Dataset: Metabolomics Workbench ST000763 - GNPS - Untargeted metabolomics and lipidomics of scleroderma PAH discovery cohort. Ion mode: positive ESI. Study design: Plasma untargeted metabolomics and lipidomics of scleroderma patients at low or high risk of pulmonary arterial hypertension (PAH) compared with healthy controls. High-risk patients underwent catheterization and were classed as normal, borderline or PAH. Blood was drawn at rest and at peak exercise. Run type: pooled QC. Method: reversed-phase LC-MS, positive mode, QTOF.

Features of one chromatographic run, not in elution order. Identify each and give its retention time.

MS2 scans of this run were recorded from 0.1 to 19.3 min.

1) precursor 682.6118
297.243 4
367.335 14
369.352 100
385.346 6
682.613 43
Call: Composition C45H80NO3+; not identified further. Likely class: Steroids and steroid derivatives. (p = 1.00). Eluted at 9.8 min.
Peaks:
  682.613 C45H80NO3+ precursor
  385.346 C27H45O+
  369.352 C27H45+
  367.335 C27H43+
  297.243 C18H33O3+

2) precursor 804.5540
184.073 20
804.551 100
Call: [M+H]+ of PC 38:7, C46H78NO8P. (p = 0.99). Eluted at 5.5 min.
Peaks:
  804.551 C46H79NO8P+ precursor
  184.073 C5H15NO4P+

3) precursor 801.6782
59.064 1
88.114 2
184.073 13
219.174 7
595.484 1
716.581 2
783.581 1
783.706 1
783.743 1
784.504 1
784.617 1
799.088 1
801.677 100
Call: SM 41:1;O2, C46H93N2O6P, [M+H]+; sphingomyelin by its class-specific fragments. Sum composition; the individual chains are not resolved. Eluted at 9.1 min.
Peaks:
  801.677 C46H94N2O6P+ precursor
  595.484 C31H68N2O6P+
  219.174 C15H23O+
  184.073 C5H15NO4P+

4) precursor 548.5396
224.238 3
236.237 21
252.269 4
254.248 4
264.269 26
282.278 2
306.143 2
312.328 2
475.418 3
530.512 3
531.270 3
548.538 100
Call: ceramide; Cer 36:1;O2; C36H71NO3; [M+H-H2O]+. Only the total of carbons and double bonds is known. Eluted at 7.4 min.
Peaks:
  548.538 C36H70NO2+ precursor
  312.328 C20H42NO+
  282.278 C18H36NO+
  264.269 C18H34N+
  254.248 C16H32NO+
  252.269 C17H34N+
  236.237 C16H30N+
  224.238 C15H30N+

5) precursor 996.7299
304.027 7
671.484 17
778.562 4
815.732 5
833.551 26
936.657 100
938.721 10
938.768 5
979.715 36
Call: [M+Na]+ of Hex2Cer 42:1;O2, C54H103NO13. This ion alone may not settle the call. (p = 0.92). Eluted at 8.1 min.
Peaks:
  938.721 C52H101NNaO11+
  815.732 C49H99O8+
  778.562 C39H81NNaO12+
  304.027 C8H11NNaO10+

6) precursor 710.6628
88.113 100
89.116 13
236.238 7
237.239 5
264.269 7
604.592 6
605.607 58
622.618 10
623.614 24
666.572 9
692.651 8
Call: Formula C44H87NO5 ([M+H]+), rings plus double bonds: 2. No structure assigned. Eluted at 8.5 min.
Peaks:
  692.651 C44H86NO4+
  264.269 C18H34N+
  236.238 C16H30N+
  88.113 C5H14N+

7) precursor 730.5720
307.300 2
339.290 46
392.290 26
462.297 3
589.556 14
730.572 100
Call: Composition C41H81NO7P+; not identified further. Likely class: Glycerophospholipids. (p = 1.00). Eluted at 7.7 min.
Peaks:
  730.572 C41H81NO7P+ precursor
  589.556 C39H73O3+
  462.297 C23H45NO6P+
  392.290 C24H40O4+•
  339.290 C21H39O3+
  307.300 C21H39O+

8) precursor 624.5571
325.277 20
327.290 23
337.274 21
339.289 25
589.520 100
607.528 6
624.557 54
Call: Composition C38H74NO5+; not identified further. Likely class: Glycerolipids. (p = 1.00). Eluted at 7.8 min.
Peaks:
  624.557 C38H74NO5+ precursor
  607.528 C38H71O5+
  589.520 C38H69O4+
  339.289 C21H39O3+
  337.274 C21H37O3+
  327.290 C20H39O3+
  325.277 C23H35N+•

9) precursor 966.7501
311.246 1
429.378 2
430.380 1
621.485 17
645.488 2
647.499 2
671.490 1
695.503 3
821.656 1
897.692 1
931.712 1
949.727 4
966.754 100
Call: Level 3: TG 60:13 | C63H96O6 | [M+NH4]+. Eluted at 9.7 min.
Peaks:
  966.754 C63H100NO6+ precursor
  949.727 C63H97O6+
  931.712 C63H95O5+
  897.692 C59H93O6+
  821.656 C60H85O+
  695.503 C47H67O4+
  645.488 C43H65O4+
  621.485 C41H65O4+

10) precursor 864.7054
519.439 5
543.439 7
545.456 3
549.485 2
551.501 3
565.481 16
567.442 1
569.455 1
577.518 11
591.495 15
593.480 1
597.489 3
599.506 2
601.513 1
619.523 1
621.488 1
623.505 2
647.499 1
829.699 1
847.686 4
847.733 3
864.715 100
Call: C55H90O6, [M+NH4]+: TG 52:8 or an isomer (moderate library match). Class: triacylglycerol. Eluted at 9.5 min.
Peaks:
  864.715 C55H94NO6+ precursor
  599.506 C39H67O4+
  591.495 C37H67O5+
  565.481 C35H65O5+
  551.501 C35H67O4+
  543.439 C35H59O4+
  519.439 C33H59O4+

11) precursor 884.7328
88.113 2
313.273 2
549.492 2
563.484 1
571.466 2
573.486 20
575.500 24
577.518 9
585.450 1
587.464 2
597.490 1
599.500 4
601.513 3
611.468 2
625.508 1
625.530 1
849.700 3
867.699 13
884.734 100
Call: Composition C55H98NO7+; not identified further. Likely class: Glycerolipids. (p = 0.99). Eluted at 9.6 min.
Peaks:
  884.734 C55H98NO7+ precursor
  849.700 C55H93O6+
  611.468 C39H63O5+
  599.500 C39H67O4+
  597.490 C39H65O4+
  587.464 C37H63O5+
  585.450 C37H61O5+
  577.518 C37H69O4+
  575.500 C37H67O4+
  573.486 C37H65O4+
  563.484 C39H63O2+
  313.273 C19H37O3+
